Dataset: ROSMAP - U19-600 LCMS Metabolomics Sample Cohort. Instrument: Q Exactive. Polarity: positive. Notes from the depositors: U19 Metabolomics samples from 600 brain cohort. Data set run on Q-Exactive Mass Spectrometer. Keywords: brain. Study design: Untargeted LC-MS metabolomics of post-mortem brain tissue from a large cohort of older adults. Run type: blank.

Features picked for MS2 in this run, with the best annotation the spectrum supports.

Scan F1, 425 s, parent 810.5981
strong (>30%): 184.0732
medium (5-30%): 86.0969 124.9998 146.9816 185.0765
C46H85NO8P+; most likely C46H84NO8P as [M+H]+. No structure assigned. Class: Glycerophospholipids.
Fragment ions: 86.0969 = C5H12N+ | 124.9998 = C2H6O4P+ | 184.0732 = C5H15NO4P+

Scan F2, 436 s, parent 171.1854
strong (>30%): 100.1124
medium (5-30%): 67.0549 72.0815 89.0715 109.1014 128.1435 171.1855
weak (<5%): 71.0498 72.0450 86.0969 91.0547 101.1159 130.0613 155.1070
C10H23N2+; most likely C10H22N2 as [M+H]+. No structure assigned.
Fragment ions: 67.0549 = C5H7+ | 72.0815 = C4H10N+ | 86.0969 = C5H12N+ | 100.1124 = C6H14N+ | 128.1435 = C8H18N+ | 171.1855 = C10H23N2+ precursor

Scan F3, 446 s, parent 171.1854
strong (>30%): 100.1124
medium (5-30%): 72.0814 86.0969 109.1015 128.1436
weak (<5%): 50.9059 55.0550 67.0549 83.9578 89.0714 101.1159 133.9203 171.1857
C10H23N2+; most likely C10H22N2 as [M+H]+. No structure assigned.
Fragment ions: 67.0549 = C5H7+ | 72.0814 = C4H10N+ | 86.0969 = C5H12N+ | 100.1124 = C6H14N+ | 128.1436 = C8H18N+ | 171.1857 = C10H23N2+ precursor

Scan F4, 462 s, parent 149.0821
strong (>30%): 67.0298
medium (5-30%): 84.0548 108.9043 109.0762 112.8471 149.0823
C7H9N4+; most likely C7H8N4 as [M+H]+. No structure assigned.
Fragment ions: 67.0298 = C3H3N2+ | 84.0548 = C3H6N3+ | 109.0762 = C6H9N2+ | 149.0823 = C7H9N4+ precursor

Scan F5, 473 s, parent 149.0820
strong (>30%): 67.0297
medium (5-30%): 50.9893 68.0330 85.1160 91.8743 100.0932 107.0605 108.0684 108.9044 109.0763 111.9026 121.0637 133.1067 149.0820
The ion is C7H9N4+.
Fragment ions: 67.0297 = C3H3N2+ | 107.0605 = C6H7N2+ | 108.0684 = C6H8N2+• | 109.0763 = C6H9N2+ | 149.0820 = C7H9N4+ precursor

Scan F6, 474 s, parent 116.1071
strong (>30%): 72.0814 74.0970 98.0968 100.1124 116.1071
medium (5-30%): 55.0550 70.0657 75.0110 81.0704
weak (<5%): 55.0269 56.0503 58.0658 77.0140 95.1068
The ion is C6H14NO+.
Fragment ions: 55.0550 = C4H7+ | 58.0658 = C3H8N+ | 70.0657 = C4H8N+ | 72.0814 = C4H10N+ | 74.0970 = C4H12N+ | 81.0704 = C6H9+ | 98.0968 = C6H12N+ | 116.1071 = C6H14NO+ precursor
